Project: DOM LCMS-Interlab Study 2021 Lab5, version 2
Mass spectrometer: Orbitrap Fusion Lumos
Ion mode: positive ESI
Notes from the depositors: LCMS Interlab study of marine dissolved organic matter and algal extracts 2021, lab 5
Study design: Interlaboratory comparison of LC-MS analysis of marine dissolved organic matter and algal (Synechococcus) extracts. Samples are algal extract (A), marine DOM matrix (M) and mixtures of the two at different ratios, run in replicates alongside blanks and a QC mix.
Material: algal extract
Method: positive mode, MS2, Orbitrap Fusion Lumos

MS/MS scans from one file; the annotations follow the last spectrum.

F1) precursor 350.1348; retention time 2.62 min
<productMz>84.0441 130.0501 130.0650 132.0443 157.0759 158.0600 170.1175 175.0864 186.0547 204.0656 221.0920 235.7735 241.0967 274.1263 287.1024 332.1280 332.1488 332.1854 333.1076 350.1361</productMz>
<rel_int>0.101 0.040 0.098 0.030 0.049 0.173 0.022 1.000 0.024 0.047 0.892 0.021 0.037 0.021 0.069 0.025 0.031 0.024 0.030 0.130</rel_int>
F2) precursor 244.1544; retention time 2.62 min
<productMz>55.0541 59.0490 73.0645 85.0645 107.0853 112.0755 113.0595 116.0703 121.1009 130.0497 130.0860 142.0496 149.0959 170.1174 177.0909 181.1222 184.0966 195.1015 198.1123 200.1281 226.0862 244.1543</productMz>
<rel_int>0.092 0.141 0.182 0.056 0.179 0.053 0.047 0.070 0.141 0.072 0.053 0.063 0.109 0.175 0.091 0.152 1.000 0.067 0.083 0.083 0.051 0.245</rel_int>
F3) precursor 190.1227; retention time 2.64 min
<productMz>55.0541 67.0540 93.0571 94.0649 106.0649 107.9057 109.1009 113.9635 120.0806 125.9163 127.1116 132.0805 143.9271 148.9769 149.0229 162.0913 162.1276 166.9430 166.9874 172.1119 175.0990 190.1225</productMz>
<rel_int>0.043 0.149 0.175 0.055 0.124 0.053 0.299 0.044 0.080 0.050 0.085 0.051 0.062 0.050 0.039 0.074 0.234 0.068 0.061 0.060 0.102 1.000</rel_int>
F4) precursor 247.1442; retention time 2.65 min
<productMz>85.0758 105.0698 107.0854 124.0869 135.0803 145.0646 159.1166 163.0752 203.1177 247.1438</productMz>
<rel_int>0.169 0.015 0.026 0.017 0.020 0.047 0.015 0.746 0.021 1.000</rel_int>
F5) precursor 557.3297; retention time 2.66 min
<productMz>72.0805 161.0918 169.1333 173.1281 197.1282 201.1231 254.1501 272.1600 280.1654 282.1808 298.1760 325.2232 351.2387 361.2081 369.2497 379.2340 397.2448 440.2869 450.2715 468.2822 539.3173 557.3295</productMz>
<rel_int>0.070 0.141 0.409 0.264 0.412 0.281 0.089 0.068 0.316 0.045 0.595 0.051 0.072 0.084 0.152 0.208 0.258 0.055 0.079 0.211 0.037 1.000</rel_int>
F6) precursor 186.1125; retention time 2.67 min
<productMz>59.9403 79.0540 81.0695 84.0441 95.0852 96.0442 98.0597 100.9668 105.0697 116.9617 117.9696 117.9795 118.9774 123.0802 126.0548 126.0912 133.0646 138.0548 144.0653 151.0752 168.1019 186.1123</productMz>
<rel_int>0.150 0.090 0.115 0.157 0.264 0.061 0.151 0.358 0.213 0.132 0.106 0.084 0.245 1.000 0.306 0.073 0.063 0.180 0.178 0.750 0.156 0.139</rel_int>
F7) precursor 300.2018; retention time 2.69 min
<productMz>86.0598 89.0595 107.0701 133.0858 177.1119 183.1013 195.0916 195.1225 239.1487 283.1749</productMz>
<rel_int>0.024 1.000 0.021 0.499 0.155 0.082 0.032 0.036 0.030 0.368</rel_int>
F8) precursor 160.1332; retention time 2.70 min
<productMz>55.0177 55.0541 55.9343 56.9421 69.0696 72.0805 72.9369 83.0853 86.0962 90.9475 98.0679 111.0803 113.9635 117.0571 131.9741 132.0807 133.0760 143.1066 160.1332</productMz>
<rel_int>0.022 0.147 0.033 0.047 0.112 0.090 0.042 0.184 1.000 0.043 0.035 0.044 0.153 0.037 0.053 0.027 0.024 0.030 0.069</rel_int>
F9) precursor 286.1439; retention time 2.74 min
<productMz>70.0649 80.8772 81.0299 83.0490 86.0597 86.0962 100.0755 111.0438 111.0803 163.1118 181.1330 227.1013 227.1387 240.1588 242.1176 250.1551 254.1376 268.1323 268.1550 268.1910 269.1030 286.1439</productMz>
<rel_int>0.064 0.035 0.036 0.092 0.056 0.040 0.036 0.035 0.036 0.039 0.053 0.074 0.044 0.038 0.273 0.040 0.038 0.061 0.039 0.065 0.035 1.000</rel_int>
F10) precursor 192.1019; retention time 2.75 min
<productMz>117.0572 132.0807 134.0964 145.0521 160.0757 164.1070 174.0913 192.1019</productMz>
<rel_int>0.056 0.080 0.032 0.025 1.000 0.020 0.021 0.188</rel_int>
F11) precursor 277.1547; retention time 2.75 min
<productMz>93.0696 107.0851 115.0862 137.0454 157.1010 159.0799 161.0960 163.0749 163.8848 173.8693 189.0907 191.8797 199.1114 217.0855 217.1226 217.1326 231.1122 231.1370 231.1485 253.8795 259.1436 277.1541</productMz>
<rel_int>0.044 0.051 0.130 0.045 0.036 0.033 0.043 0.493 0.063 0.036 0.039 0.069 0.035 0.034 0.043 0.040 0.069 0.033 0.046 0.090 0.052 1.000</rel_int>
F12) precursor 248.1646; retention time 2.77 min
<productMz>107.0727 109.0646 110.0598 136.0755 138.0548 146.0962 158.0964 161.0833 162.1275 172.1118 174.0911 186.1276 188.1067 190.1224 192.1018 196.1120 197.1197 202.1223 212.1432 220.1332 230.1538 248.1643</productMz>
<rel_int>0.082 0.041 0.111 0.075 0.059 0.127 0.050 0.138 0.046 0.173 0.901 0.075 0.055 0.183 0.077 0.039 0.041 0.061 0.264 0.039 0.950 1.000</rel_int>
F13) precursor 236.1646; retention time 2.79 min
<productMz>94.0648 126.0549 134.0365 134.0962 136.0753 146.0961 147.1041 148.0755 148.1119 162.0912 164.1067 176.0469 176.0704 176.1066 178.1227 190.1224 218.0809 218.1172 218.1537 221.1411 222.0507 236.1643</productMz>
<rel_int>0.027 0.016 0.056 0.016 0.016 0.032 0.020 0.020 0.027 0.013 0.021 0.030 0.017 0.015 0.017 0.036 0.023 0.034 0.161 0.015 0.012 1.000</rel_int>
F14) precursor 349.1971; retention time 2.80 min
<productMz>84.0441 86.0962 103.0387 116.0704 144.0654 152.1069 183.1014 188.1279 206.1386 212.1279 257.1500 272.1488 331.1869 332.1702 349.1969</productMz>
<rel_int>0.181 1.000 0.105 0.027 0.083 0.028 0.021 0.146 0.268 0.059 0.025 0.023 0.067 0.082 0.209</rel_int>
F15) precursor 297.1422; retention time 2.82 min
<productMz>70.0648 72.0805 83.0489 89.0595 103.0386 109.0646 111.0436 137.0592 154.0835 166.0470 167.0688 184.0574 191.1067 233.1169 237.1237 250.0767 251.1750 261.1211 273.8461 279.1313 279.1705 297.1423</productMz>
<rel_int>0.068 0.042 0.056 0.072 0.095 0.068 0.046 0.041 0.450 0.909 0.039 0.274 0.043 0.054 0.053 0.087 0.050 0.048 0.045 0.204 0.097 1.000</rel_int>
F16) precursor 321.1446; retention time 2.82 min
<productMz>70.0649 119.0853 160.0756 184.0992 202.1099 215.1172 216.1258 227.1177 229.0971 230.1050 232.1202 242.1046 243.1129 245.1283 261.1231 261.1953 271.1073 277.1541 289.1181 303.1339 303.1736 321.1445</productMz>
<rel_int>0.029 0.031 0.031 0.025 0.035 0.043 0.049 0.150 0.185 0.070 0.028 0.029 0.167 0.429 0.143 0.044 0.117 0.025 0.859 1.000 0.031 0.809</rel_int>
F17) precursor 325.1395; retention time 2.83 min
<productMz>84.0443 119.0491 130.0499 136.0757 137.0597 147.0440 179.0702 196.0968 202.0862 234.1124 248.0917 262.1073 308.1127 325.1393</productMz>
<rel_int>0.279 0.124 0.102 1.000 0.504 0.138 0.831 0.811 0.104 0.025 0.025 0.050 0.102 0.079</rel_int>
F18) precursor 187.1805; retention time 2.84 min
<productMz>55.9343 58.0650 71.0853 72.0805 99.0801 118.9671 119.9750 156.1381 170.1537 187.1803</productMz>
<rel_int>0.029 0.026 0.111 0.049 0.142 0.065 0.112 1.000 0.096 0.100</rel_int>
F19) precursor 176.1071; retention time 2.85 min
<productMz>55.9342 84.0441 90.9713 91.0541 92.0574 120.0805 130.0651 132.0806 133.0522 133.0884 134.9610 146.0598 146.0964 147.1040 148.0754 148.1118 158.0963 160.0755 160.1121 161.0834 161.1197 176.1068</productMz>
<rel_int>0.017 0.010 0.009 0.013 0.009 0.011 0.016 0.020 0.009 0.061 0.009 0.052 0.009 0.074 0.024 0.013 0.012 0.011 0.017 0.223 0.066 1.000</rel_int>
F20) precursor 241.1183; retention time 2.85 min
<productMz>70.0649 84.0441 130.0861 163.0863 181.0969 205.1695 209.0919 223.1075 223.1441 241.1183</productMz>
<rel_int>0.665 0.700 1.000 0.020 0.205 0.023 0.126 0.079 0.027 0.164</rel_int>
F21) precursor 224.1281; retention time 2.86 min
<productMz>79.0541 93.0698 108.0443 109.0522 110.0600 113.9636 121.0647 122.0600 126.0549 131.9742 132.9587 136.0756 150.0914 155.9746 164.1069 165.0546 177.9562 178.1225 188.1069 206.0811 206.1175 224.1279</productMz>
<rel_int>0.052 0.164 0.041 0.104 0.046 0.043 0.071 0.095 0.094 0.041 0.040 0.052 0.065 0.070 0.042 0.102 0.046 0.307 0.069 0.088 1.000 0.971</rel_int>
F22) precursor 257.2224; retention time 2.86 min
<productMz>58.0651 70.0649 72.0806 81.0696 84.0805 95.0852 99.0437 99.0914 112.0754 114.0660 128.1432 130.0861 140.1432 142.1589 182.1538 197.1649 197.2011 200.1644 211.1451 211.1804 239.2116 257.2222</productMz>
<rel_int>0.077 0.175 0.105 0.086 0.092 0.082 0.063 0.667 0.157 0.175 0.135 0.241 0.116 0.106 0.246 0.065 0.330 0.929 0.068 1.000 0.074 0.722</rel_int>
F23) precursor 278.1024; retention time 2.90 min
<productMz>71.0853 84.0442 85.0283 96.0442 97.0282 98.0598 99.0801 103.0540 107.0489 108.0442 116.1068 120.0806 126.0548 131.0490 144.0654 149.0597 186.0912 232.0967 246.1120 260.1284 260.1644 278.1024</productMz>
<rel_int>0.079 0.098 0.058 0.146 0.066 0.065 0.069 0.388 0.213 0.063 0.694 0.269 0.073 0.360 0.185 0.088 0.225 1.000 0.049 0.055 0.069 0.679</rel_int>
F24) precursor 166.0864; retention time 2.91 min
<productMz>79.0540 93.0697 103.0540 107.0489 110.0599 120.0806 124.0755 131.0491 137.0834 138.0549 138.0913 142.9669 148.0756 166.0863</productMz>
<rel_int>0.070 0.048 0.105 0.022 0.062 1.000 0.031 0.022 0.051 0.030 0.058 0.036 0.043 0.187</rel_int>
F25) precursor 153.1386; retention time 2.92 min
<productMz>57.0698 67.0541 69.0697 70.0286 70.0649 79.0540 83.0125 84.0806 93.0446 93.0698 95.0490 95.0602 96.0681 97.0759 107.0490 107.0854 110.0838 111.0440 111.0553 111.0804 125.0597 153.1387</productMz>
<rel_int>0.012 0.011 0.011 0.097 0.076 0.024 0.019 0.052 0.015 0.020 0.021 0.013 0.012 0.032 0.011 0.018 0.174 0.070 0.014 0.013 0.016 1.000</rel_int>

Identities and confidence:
F1 (350.1348): Ion C16H20N3O6+, likely [M+H]+ of C16H19N3O6; structure open. Likely class: Carboxylic acids and derivatives. Estimated probability 0.99.
Candidates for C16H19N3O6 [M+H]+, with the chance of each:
- 12% NC(CCC(=O)NC(CC1C(O)=Nc2ccccc21)C(=O)O)C(=O)O (in silico)
- 4% NC(CCC(=O)NC(Cc1c[nH]c2ccc(O)cc12)C(=O)O)C(=O)O
- 84% none of these
Peak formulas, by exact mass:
- 350.1361 = C16H20N3O6+ (precursor)
- 287.1024 = C15H15N2O4+ (CH5NO2 lost)
- 221.0920 = C11H13N2O3+
- 204.0656 = C11H10NO3+
- 175.0864 = C10H11N2O+
- 158.0600 = C10H8NO+
- 157.0759 = C10H9N2+
- 130.0650 = C9H8N+
- 84.0441 = C4H6NO+
F2 (244.1544): Ion formula C12H22NO4+; adduct and structure open.
Peak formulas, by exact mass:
- 244.1543 = C12H22NO4+ (precursor)
- 200.1281 = C10H18NO3+ (C2H4O lost)
- 198.1123 = C10H16NO3+ (C2H6O lost)
- 195.1015 = C11H15O3+ (CH7NO lost)
- 184.0966 = C9H14NO3+ (C3H8O lost)
- 181.1222 = C11H17O2+ (CH5NO2 lost)
- 177.0909 = C11H13O2+ (CH9NO2 lost)
- 170.1174 = C9H16NO2+ (C3H6O2 lost)
- 149.0959 = C10H13O+ (C2H9NO3 lost)
- 142.0496 = C6H8NO3+
- 130.0860 = C6H12NO2+
- 130.0497 = C5H8NO3+
- 121.1009 = C9H13+
- 116.0703 = C5H10NO2+
- 113.0595 = C6H9O2+
- 112.0755 = C6H10NO+
- 107.0853 = C8H11+
- 85.0645 = C5H9O+
- 73.0645 = C4H9O+
- 59.0490 = C3H7O+
- 55.0541 = C4H7+
F3 (190.1227): Ion formula C12H16NO+; adduct and structure open.
Peak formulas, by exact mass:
- 190.1225 = C12H16NO+ (precursor)
- 175.0990 = C11H13NO+•
- 172.1119 = C12H14N+ (H2O lost)
- 162.1276 = C11H16N+ (CO lost)
- 162.0913 = C10H12NO+ (C2H4 lost)
- 132.0805 = C9H10N+ (C3H6O lost)
- 120.0806 = C8H10N+ (C4H6O lost)
- 109.1009 = C8H13+ (C4H3NO lost)
- 106.0649 = C7H8N+ (C5H8O lost)
- 94.0649 = C6H8N+ (C6H8O lost)
- 93.0571 = C6H7N+•
- 67.0540 = C5H7+
- 55.0541 = C4H7+
F4 (247.1442): Ion formula C14H19N2O2+; adduct and structure open. Estimated probability 0.98.
Peak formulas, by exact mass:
- 247.1438 = C14H19N2O2+ (precursor)
- 163.0752 = C10H11O2+ (C4H8N2 lost)
- 145.0646 = C10H9O+
- 85.0758 = C4H9N2+
F5 (557.3297): Ion C25H45N6O8+, likely [M+H]+ of C25H44N6O8; structure open. Likely class: Polypeptides.
Peak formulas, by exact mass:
- 557.3295 = C25H45N6O8+ (precursor)
- 539.3173 = C25H43N6O7+ (H2O lost)
- 379.2340 = C19H31N4O4+
- 369.2497 = C18H33N4O4+
- 361.2081 = C15H29N4O6+
- 351.2387 = C18H31N4O3+
- 325.2232 = C16H29N4O3+
- 298.1760 = C14H24N3O4+
- 282.1808 = C14H24N3O3+
- 280.1654 = C14H22N3O3+
- 272.1600 = C12H22N3O4+
- 254.1501 = C12H20N3O3+
- 201.1231 = C9H17N2O3+
- 197.1282 = C10H17N2O2+
- 173.1281 = C8H17N2O2+
- 169.1333 = C9H17N2O+
- 161.0918 = C6H13N2O3+
- 72.0805 = C4H10N+
F6 (186.1125): Ion formula C9H16NO3+; adduct and structure open.
Peak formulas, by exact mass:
- 186.1123 = C9H16NO3+ (precursor)
- 168.1019 = C9H14NO2+ (H2O lost)
- 151.0752 = C9H11O2+ (H2O + NH3 lost)
- 133.0646 = C9H9O+ (2 H2O + NH3 lost)
- 123.0802 = C8H11O+ (CH5NO2 lost)
- 105.0697 = C8H9+ (CH7NO3 lost)
- 95.0852 = C7H11+ (C2H5NO3 lost)
- 81.0695 = C6H9+
- 79.0540 = C6H7+
F7 (300.2018): [M+NH4]+ of C12H26O7: Hexaethylene glycol, OCCOCCOCCOCCOCCOCCO. Likely class: Organooxygen compounds. Estimated probability 0.94.
Candidates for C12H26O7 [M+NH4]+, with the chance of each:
- 94% Hexaethylene glycol, OCCOCCOCCOCCOCCOCCO
- 6% none of these
Peak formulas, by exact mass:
- 283.1749 = C12H27O7+ (NH3 lost)
- 183.1013 = C10H15O3+
- 133.0858 = C6H13O3+ (piece *CCOCCOCCO)
- 89.0595 = C4H9O2+ (piece *CCOCCO)
F8 (160.1332): Ion formula C8H18NO2+; adduct and structure open.
Peak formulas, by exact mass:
- 160.1332 = C8H18NO2+ (precursor)
- 111.0803 = C7H11O+ (CH7NO lost)
- 86.0962 = C5H12N+ (C3H6O2 lost)
- 83.0853 = C6H11+ (C2H7NO2 lost)
- 72.0805 = C4H10N+ (C4H8O2 lost)
- 69.0696 = C5H9+ (C3H9NO2 lost)
- 55.0541 = C4H7+
F9 (286.1439): Ion formula C17H20NO3+; adduct and structure open. Estimated probability 0.97.
Candidates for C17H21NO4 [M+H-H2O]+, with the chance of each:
- 18% Hydromorphinol, CN1CCC23c4c5ccc(O)c4OC2C(O)CCC3(O)C1C5
- 82% none of these
Peak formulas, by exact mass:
- 286.1439 = C17H20NO3+ (precursor)
- 268.1323 = C17H18NO2+ (H2O lost)
- 242.1176 = C15H16NO2+ (C2H4O lost)
- 163.1118 = C11H15O+
- 111.0803 = C7H11O+
- 111.0438 = C6H7O2+
- 100.0755 = C5H10NO+
- 86.0962 = C5H12N+
- 86.0597 = C4H8NO+
- 83.0490 = C5H7O+
- 70.0649 = C4H8N+
F10 (192.1019): Ion formula C11H14NO2+; adduct and structure open.
Peak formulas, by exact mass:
- 192.1019 = C11H14NO2+ (precursor)
- 160.0757 = C10H10NO+ (CH4O lost)
- 132.0807 = C9H10N+ (C2H4O2 lost)
F11 (277.1547): Best ion formula, uncertain: C15H21N2O3+.
Peak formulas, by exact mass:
- 277.1541 = C15H21N2O3+ (precursor)
- 259.1436 = C15H19N2O2+ (H2O lost)
- 231.1485 = C14H19N2O+ (CH2O2 lost)
- 231.1122 = C13H15N2O2+ (C2H6O lost)
- 217.1326 = C13H17N2O+ (C2H4O2 lost)
- 217.1226 = C14H17O2+ (CH4N2O lost)
- 217.0855 = C13H13O3+ (C2H8N2 lost)
- 199.1114 = C14H15O+ (CH6N2O2 lost)
- 189.0907 = C12H13O2+ (C3H8N2O lost)
- 163.0749 = C10H11O2+
- 161.0960 = C11H13O+
- 159.0799 = C11H11O+
- 157.1010 = C12H13+
- 115.0862 = C5H11N2O+
- 107.0851 = C8H11+
- 93.0696 = C7H9+
F12 (248.1646): Ion C15H22NO2+, likely [M+H]+ of C15H21NO2; structure open.
Candidates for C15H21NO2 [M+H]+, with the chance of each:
- 5% Cc1cccc(C(=O)C2CC(C)(C)OC2(C)C)n1
- 5% Cc1ccnc(C(=O)C2CC(C)(C)OC2(C)C)c1
- 90% none of these
Peak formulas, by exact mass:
- 248.1643 = C15H22NO2+ (precursor)
- 230.1538 = C15H20NO+ (H2O lost)
- 220.1332 = C13H18NO2+ (C2H4 lost)
- 212.1432 = C15H18N+ (2 H2O lost)
- 202.1223 = C13H16NO+ (C2H6O lost)
- 196.1120 = C14H14N+ (CH8O2 lost)
- 192.1018 = C11H14NO2+ (C4H8 lost)
- 190.1224 = C12H16NO+ (C3H6O lost)
- 188.1067 = C12H14NO+ (C3H8O lost)
- 186.1276 = C13H16N+ (C2H6O2 lost)
- 174.0911 = C11H12NO+ (C4H10O lost)
- 172.1118 = C12H14N+ (C3H8O2 lost)
- 162.1275 = C11H16N+ (C4H6O2 lost)
- 161.0833 = C10H11NO+•
- 158.0964 = C11H12N+ (C4H10O2 lost)
- 146.0962 = C10H12N+
- 138.0548 = C7H8NO2+
- 136.0755 = C8H10NO+
- 110.0598 = C6H8NO+
- 109.0646 = C7H9O+
F13 (236.1646): Ion formula C14H22NO2+; adduct and structure open. Estimated probability 0.97.
Candidates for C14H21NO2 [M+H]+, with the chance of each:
- 26% JBIR-54, CCC=CC=CC(C)(O)C1=CC(=O)CC(C)N1
- 18% CC1=C2CC3(C)C(=CC2NO1)CCC(O)C3C
- 4% CCC(=O)C1=C(C)NC(C)=C(C(=O)CC)C1C
- 52% none of these
Peak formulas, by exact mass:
- 236.1643 = C14H22NO2+ (precursor)
- 218.1537 = C14H20NO+ (H2O lost)
- 190.1224 = C12H16NO+ (C2H6O lost)
- 178.1227 = C11H16NO+ (C3H6O lost)
- 176.1066 = C11H14NO+ (C3H8O lost)
- 164.1067 = C10H14NO+ (C4H8O lost)
- 162.0912 = C10H12NO+ (C4H10O lost)
- 148.1119 = C10H14N+ (C4H8O2 lost)
- 148.0755 = C9H10NO+ (C5H12O lost)
- 147.1041 = C10H13N+•
- 146.0961 = C10H12N+ (C4H10O2 lost)
- 136.0753 = C8H10NO+
- 134.0962 = C9H12N+
- 134.0365 = C8H6O2+•
- 126.0549 = C6H8NO2+
- 94.0648 = C6H8N+
F14 (349.1971): Ion C15H29N2O7+, likely [M+H]+ of C15H28N2O7; structure open. Likely class: Carboxylic acids and derivatives.
Peak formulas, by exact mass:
- 349.1969 = C15H29N2O7+ (precursor)
- 332.1702 = C15H26NO7+ (NH3 lost)
- 212.1279 = C11H18NO3+
- 206.1386 = C9H20NO4+
- 188.1279 = C9H18NO3+
- 144.0654 = C6H10NO3+
- 103.0387 = C4H7O3+
- 86.0962 = C5H12N+
- 84.0441 = C4H6NO+
F15 (297.1422): Ion C12H22N2NaO5+, likely [M+Na]+ of C12H22N2O5; structure open. Likely class: Carboxylic acids and derivatives. Estimated probability 0.95.
Peak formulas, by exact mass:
- 297.1423 = C12H22N2NaO5+ (precursor)
- 279.1313 = C12H20N2NaO4+ (H2O lost)
- 237.1237 = C12H17N2O3+ (H5NaO2 lost)
- 184.0574 = C6H11NNaO4+
- 166.0470 = C6H9NNaO3+
- 154.0835 = C6H13NNaO2+
- 137.0592 = C8H9O2+
- 111.0436 = C6H7O2+
- 109.0646 = C7H9O+
- 103.0386 = C4H7O3+
- 89.0595 = C4H9O2+
- 83.0489 = C5H7O+
- 72.0805 = C4H10N+
- 70.0648 = C4H8N+
F16 (321.1446): Ion C16H21N2O5+, likely [M+H]+ of C16H20N2O5; structure open. Estimated probability 0.72.
Peak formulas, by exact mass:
- 321.1445 = C16H21N2O5+ (precursor)
- 303.1339 = C16H19N2O4+ (H2O lost)
- 289.1181 = C15H17N2O4+ (CH4O lost)
- 271.1073 = C15H15N2O3+ (CH6O2 lost)
- 261.1231 = C14H17N2O3+ (C2H4O2 lost)
- 245.1283 = C14H17N2O2+ (C2H4O3 lost)
- 243.1129 = C14H15N2O2+ (C2H6O3 lost)
- 229.0971 = C13H13N2O2+ (C3H8O3 lost)
- 227.1177 = C14H15N2O+ (C2H6O4 lost)
- 215.1172 = C13H15N2O+
F17 (325.1395): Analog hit: Glutamyltyrosine | NC(CCC(=O)NC(Cc1ccc(O)cc1)C(=O)O)C(=O)O | [M+H]+ | delta +14.0157 | +CH2. That gives C15H20N2O6 ([M+H]+). Suggests one more CH2 (methylated form or homolog).
Peak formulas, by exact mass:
- 325.1393 = C15H21N2O6+ (precursor)
- 308.1127 = C15H18NO6+ (NH3 lost)
- 262.1073 = C14H16NO4+ (CH5NO2 lost)
- 248.0917 = C13H14NO4+ (C2H7NO2 lost)
- 202.0862 = C12H12NO2+
- 196.0968 = C10H14NO3+
- 179.0702 = C10H11O3+
- 147.0440 = C9H7O2+
- 137.0597 = C8H9O2+
- 136.0757 = C8H10NO+
- 130.0499 = C5H8NO3+
- 119.0491 = C8H7O+
- 84.0443 = C4H6NO+
F18 (187.1805): Ion C10H23N2O+, likely [M+H]+ of C10H22N2O; structure open. Estimated probability 0.96.
Peak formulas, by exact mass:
- 187.1803 = C10H23N2O+ (precursor)
- 170.1537 = C10H20NO+ (NH3 lost)
- 156.1381 = C9H18NO+ (CH5N lost)
- 99.0801 = C6H11O+ (C4H12N2 lost)
- 72.0805 = C4H10N+
- 71.0853 = C5H11+
F19 (176.1071): Ion formula C11H14NO+; adduct and structure open.
Peak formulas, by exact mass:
- 176.1068 = C11H14NO+ (precursor)
- 161.0834 = C10H11NO+•
- 160.0755 = C10H10NO+ (CH4 lost)
- 158.0963 = C11H12N+ (H2O lost)
- 148.1118 = C10H14N+ (CO lost)
- 148.0754 = C9H10NO+ (C2H4 lost)
- 147.1040 = C10H13N+•
- 146.0964 = C10H12N+ (CH2O lost)
- 146.0598 = C9H8NO+ (C2H6 lost)
- 132.0806 = C9H10N+ (C2H4O lost)
- 130.0651 = C9H8N+ (C2H6O lost)
- 120.0805 = C8H10N+ (C3H4O lost)
- 91.0541 = C7H7+ (C4H7NO lost)
- 84.0441 = C4H6NO+ (C7H8 lost)
F20 (241.1183): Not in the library, but it fragments like PyroGlu-Pro (O=C1CCC(C(=O)N2CCCC2C(=O)O)N1) offset by +14.0157 = +CH2. Formula C11H16N2O4, [M+H]+. The scaffold is a hypothesis.
Peak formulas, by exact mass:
- 241.1183 = C11H17N2O4+ (precursor)
- 223.1075 = C11H15N2O3+ (H2O lost)
- 209.0919 = C10H13N2O3+ (CH4O lost)
- 181.0969 = C9H13N2O2+ (C2H4O2 lost)
- 130.0861 = C6H12NO2+
- 84.0441 = C4H6NO+
- 70.0649 = C4H8N+
F21 (224.1281): Ion formula C12H18NO3+; adduct and structure open. Estimated probability 1.00.
Peak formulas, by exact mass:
- 224.1279 = C12H18NO3+ (precursor)
- 206.1175 = C12H16NO2+ (H2O lost)
- 188.1069 = C12H14NO+ (2 H2O lost)
- 178.1225 = C11H16NO+ (CH2O2 lost)
- 165.0546 = C9H9O3+ (C3H9N lost)
- 164.1069 = C10H14NO+ (C2H4O2 lost)
- 150.0914 = C9H12NO+ (C3H6O2 lost)
- 136.0756 = C8H10NO+ (C4H8O2 lost)
- 126.0549 = C6H8NO2+ (C6H10O lost)
- 122.0600 = C7H8NO+
- 121.0647 = C8H9O+
- 110.0600 = C6H8NO+
- 109.0522 = C6H7NO+•
- 108.0443 = C6H6NO+
- 93.0698 = C7H9+
- 79.0541 = C6H7+
F22 (257.2224): Best ion formula, uncertain: C14H29N2O2+.
Peak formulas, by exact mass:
- 257.2222 = C14H29N2O2+ (precursor)
- 239.2116 = C14H27N2O+ (H2O lost)
- 211.1804 = C12H23N2O+ (C2H6O lost)
- 200.1644 = C11H22NO2+ (C3H7N lost)
- 197.2011 = C12H25N2+ (C2H4O2 lost)
- 197.1649 = C11H21N2O+ (C3H8O lost)
- 182.1538 = C11H20NO+ (C3H9NO lost)
- 142.1589 = C9H20N+
- 140.1432 = C9H18N+
- 130.0861 = C6H12NO2+
- 128.1432 = C8H18N+
- 112.0754 = C6H10NO+
- 99.0914 = C5H11N2+
- 99.0437 = C5H7O2+
- 95.0852 = C7H11+
- 84.0805 = C5H10N+
- 81.0696 = C6H9+
- 72.0806 = C4H10N+
- 70.0649 = C4H8N+
- 58.0651 = C3H8N+
F23 (278.1024): Ion formula C14H16NO5+; adduct and structure open. Likely class: Carboxylic acids and derivatives.
Candidates, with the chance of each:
- 7% 2-[[(1R)-1-carboxy-2-phenylethyl]amino]pentanedioic acid, O=C(O)CCC(NC(Cc1ccccc1)C(=O)O)C(=O)O as [M+H-H2O]+
- 3% O=C(O)C1CCC(=O)N1C(Cc1ccccc1)C(=O)O as [M+H]+ (in silico)
- 90% none of these
Peak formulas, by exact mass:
- 278.1024 = C14H16NO5+ (precursor)
- 232.0967 = C13H14NO3+ (CH2O2 lost)
- 186.0912 = C12H12NO+ (C2H4O4 lost)
- 149.0597 = C9H9O2+
- 144.0654 = C6H10NO3+
- 131.0490 = C9H7O+
- 126.0548 = C6H8NO2+
- 120.0806 = C8H10N+
- 108.0442 = C6H6NO+
- 107.0489 = C7H7O+
- 103.0540 = C8H7+
- 99.0801 = C6H11O+
- 98.0598 = C5H8NO+
- 97.0282 = C5H5O2+
- 96.0442 = C5H6NO+
- 85.0283 = C4H5O2+
- 84.0442 = C4H6NO+
- 71.0853 = C5H11+
F24 (166.0864): C9H11NO2, seen as [M+H]+. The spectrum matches Phenylalanine, NC(Cc1ccccc1)C(=O)O (MSI level 2). Belongs to Organic acids and derivatives / Carboxylic acids and derivatives.
Peak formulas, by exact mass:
- 166.0863 = C9H12NO2+ (precursor)
- 131.0491 = C9H7O+ (H2O + NH3 lost)
- 120.0806 = C8H10N+ (CH2O2 lost)
- 107.0489 = C7H7O+ (C2H5NO lost)
- 103.0540 = C8H7+ (CH5NO2 lost)
- 93.0697 = C7H9+ (C2H3NO2 lost)
- 79.0540 = C6H7+ (C3H5NO2 lost)
F25 (153.1386): Ion formula C9H17N2+; adduct and structure open. Likely class: Azoles. Estimated probability 1.00.
Peak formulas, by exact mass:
- 153.1387 = C9H17N2+ (precursor)
- 107.0854 = C8H11+ (CH6N2 lost)
- 97.0759 = C5H9N2+ (C4H8 lost)
- 95.0602 = C5H7N2+ (C4H10 lost)
- 93.0698 = C7H9+ (C2H8N2 lost)
- 84.0806 = C5H10N+ (C4H7N lost)
- 79.0540 = C6H7+ (C3H10N2 lost)
- 70.0649 = C4H8N+ (C5H9N lost)
- 69.0697 = C5H9+ (C4H8N2 lost)
- 67.0541 = C5H7+ (C4H10N2 lost)
- 57.0698 = C4H9+ (C5H8N2 lost)
